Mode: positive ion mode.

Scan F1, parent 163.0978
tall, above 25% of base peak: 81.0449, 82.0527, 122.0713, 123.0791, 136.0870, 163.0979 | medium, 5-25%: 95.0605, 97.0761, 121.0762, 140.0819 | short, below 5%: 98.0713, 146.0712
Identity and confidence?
The ion is C8H11N4+. Confidence 1.00. RT 769 s.
Annotated peaks: 81.0449 C4H5N2+ (C4H6N2 lost); 95.0605 C5H7N2+ (C3H4N2 lost); 97.0761 C5H9N2+ (C3H2N2 lost); 121.0762 C7H9N2+ (CH2N2 lost); 122.0713 C6H8N3+ (C2H3N lost); 123.0791 C6H9N3+•; 136.0870 C7H10N3+ (HCN lost); 146.0712 C8H8N3+ (NH3 lost); 163.0979 C8H11N4+ precursor

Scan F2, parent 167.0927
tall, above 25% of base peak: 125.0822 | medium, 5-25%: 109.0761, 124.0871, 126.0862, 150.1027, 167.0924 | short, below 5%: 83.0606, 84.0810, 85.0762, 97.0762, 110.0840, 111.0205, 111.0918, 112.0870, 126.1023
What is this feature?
Likely formula C7H10N4O ([M+H]+, ion C7H11N4O+). Likely class: Organonitrogen compounds. Confidence 0.94. RT 769 s.
Ranked candidates for C7H10N4O [M+H]+: CC(=O)Nc1nc(C)nc(C)n1 (in silico) (0.06); CC(=O)Nc1nnc(C)c(C)n1 (in silico) (0.05); N-[6-(methylamino)pyrimidin-4-yl]acetamide, CNc1cc(NC(C)=O)ncn1 (0.04); something else (0.85)
Annotated peaks: 109.0761 C6H9N2+ (CH2N2O lost); 124.0871 C6H10N3+ (HNCO lost); 125.0822 C5H9N4+ (C2H2O lost); 167.0924 C7H11N4O+ precursor

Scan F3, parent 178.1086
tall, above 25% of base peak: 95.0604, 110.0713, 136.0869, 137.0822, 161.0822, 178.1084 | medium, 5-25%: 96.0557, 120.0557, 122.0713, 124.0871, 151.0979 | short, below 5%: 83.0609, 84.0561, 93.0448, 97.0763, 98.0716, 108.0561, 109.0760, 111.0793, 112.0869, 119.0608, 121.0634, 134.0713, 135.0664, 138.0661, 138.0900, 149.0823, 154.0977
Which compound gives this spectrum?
The ion is C8H12N5+. Confidence 1.00. RT 769 s.
Annotated peaks: 95.0604 C5H7N2+ (C3H5N3 lost); 96.0557 C4H6N3+ (C4H6N2 lost); 109.0760 C6H9N2+ (C2H3N3 lost); 110.0713 C5H8N3+ (C3H4N2 lost); 120.0557 C6H6N3+ (C2H6N2 lost); 122.0713 C6H8N3+ (C2H4N2 lost); 124.0871 C6H10N3+ (C2H2N2 lost); 135.0664 C6H7N4+ (C2H5N lost); 136.0869 C7H10N3+ (CH2N2 lost); 137.0822 C6H9N4+ (C2H3N lost); 151.0979 C7H11N4+ (HCN lost); 161.0822 C8H9N4+ (NH3 lost); 178.1084 C8H12N5+ precursor

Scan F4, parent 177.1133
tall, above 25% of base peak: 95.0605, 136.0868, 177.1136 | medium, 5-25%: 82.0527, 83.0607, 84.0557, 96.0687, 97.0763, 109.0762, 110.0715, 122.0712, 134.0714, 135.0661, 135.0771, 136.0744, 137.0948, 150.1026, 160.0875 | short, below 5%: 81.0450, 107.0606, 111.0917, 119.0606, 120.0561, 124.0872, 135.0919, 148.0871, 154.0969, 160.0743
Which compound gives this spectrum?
The ion is C9H13N4+. Confidence 1.00. RT 771 s.
Annotated peaks: 81.0450 C4H5N2+ (C5H8N2 lost); 83.0607 C4H7N2+ (C5H6N2 lost); 84.0557 C3H6N3+ (C6H7N lost); 95.0605 C5H7N2+ (C4H6N2 lost); 97.0763 C5H9N2+ (C4H4N2 lost); 107.0606 C6H7N2+ (C3H6N2 lost); 109.0762 C6H9N2+ (C3H4N2 lost); 110.0715 C5H8N3+ (C4H5N lost); 111.0917 C6H11N2+ (C3H2N2 lost); 119.0606 C7H7N2+ (C2H6N2 lost); 120.0561 C6H6N3+ (C3H7N lost); 122.0712 C6H8N3+ (C3H5N lost); 124.0872 C6H10N3+ (C3H3N lost); 134.0714 C7H8N3+ (C2H5N lost); 135.0661 C6H7N4+ (C3H6 lost); 135.0919 C8H11N2+ (CH2N2 lost); 136.0744 C6H8N4+•; 136.0868 C7H10N3+ (C2H3N lost); 137.0948 C7H11N3+•; 148.0871 C8H10N3+ (CH3N lost); 150.1026 C8H12N3+ (HCN lost); 160.0875 C9H10N3+ (NH3 lost); 177.1136 C9H13N4+ precursor

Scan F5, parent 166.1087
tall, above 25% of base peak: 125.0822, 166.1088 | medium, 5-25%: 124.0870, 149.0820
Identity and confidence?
The ion is C7H12N5+. Confidence 1.00. RT 771 s.
Annotated peaks: 124.0870 C6H10N3+ (CH2N2 lost); 125.0822 C5H9N4+ (C2H3N lost); 149.0820 C7H9N4+ (NH3 lost); 166.1088 C7H12N5+ precursor

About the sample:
Mass spectrometer: Q Exactive
Run details: run type: blank
Title: Moorea2021 Diel PearlJam Recharge
